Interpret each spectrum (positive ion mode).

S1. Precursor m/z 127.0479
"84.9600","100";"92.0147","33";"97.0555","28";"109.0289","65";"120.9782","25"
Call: No confident match or formula. RT 1.4 min.

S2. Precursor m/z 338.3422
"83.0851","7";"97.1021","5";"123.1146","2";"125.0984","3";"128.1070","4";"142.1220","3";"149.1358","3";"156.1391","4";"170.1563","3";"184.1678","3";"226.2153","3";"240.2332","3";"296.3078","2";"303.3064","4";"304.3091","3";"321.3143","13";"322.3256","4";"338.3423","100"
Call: C22H44NO+; most likely C22H43NO as [M+H]+. No structure assigned. Class: Fatty Acyls. (p = 0.95). RT 8.3 min.
Assigned peaks: 83.0851 C6H11+; 97.1021 C7H13+; 128.1070 C7H14NO+; 142.1220 C8H16NO+; 156.1391 C9H18NO+; 226.2153 C14H28NO+; 240.2332 C15H30NO+; 303.3064 C22H39+; 321.3143 C22H41O+; 338.3423 precursor

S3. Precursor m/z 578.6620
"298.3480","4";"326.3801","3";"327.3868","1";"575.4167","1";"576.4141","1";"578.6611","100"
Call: The ion is C40H84N+. Class: Organonitrogen compounds. (p = 0.98). RT 8.7 min.
Assigned peaks: 298.3480 C20H44N+; 326.3801 C22H48N+; 578.6611 precursor

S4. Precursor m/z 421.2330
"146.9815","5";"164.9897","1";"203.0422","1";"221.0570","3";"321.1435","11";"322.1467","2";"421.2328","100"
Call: The ion is C18H39NaO7P+. Class: Organic phosphoric acids and derivatives. (p = 1.00). RT 6.0 min.
Assigned peaks: 146.9815 C2H5NaO4P+; 321.1435 C12H27NaO6P+; 421.2328 precursor

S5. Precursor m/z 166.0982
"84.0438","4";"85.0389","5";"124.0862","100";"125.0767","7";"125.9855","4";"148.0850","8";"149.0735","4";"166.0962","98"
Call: C8H12N3O+; most likely C8H11N3O as [M+H]+. No structure assigned. Class: Organonitrogen compounds. (p = 0.96). RT 9.3 min.
Possible structures for C8H11N3O [M+H]+ (probability): N-(4,6-dimethylpyrimidin-2-yl)acetamide, CC(=O)Nc1nc(C)cc(C)n1, p=0.05; N-(2,5-dimethylpyrimidin-4-yl)acetamide, CC(=O)Nc1nc(C)ncc1C (in silico), p=0.05; none of these, p=0.90
Assigned peaks: 85.0389 C3H5N2O+; 124.0862 C6H10N3+; 166.0962 precursor

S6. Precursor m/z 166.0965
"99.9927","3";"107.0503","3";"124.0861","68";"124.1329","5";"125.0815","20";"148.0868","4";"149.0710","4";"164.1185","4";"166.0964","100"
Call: C8H12N3O+; most likely C8H11N3O as [M+H]+. No structure assigned. Class: Organonitrogen compounds. (p = 0.93). RT 10.4 min.
Possible structures for C8H11N3O [M+H]+ (probability): N-(4,6-dimethylpyrimidin-2-yl)acetamide, CC(=O)Nc1nc(C)cc(C)n1, p=0.05; N-(2,5-dimethylpyrimidin-4-yl)acetamide, CC(=O)Nc1nc(C)ncc1C (in silico), p=0.05; none of these, p=0.90
Assigned peaks: 107.0503 C7H7O+; 124.0861 C6H10N3+; 148.0868 C8H10N3+; 149.0710 C8H9N2O+; 166.0964 precursor

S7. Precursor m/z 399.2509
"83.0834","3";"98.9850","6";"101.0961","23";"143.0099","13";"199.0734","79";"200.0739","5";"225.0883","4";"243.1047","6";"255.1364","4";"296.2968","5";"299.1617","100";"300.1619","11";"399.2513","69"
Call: Tri(butoxyethyl)phosphate, C18H39O7P, [M+H]+, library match (level 2). SMILES CCCCOCCOP(=O)(OCCOCCCC)OCCOCCCC. (Organic phosphoric acids and derivatives). RT 6.0 min.
Assigned peaks: 98.9850 H4O4P+; 101.0961 C6H13O+; 143.0099 C2H8O5P+; 199.0734 C6H16O5P+; 225.0883 C8H18O5P+; 255.1364 C10H24O5P+; 299.1617 C12H28O6P+; 399.2513 precursor

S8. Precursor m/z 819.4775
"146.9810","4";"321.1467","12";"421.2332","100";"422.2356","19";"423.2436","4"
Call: The ion is C36H78NaO14P2+. Class: Organic phosphoric acids and derivatives. (p = 0.99). RT 6.0 min.

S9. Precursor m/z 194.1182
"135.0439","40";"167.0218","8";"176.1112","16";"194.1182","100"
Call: The ion is C11H16NO2+. (p = 0.99). RT 1.2 min.
Assigned peaks: 135.0439 C8H7O2+; 194.1182 precursor

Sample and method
Acquired on: impact
Run type: blank
Method: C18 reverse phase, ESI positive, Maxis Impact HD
Study: Malawi Legume Study
MassIVE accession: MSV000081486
